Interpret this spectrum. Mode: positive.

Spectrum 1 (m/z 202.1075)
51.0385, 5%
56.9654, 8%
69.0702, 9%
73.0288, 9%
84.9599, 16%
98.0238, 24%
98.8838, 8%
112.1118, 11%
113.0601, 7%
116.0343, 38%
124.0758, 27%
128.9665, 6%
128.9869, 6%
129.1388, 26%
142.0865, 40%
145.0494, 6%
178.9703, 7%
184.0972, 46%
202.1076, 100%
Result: Composition C9H16NO4+; not identified further. Class: Organooxygen compounds. Elutes at 0.5 min.
Peak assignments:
m/z 69.0702 C5H9+
m/z 73.0288 C3H5O2+
m/z 98.0238 C4H4NO2+
m/z 112.1118 C7H14N+ (loss of C2H2O4)
m/z 113.0601 C6H9O2+ (loss of C3H7NO2)
m/z 116.0343 C4H6NO3+ (loss of C5H10O)
m/z 124.0758 C7H10NO+ (loss of C2H6O3)
m/z 142.0865 C7H12NO2+ (loss of C2H4O2)
m/z 145.0494 C6H9O4+ (loss of C3H7N)
m/z 184.0972 C9H14NO3+ (loss of H2O)
m/z 202.1076 C9H16NO4+ precursor

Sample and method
Sample origin: Mus musculus
Instrument: Q Exactive
Preparation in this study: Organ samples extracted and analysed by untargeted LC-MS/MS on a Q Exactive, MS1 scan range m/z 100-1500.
Sex: female
Material: heart
Dataset: ABX 3D Mouse Plates 22-28
Tags: 3DMouse
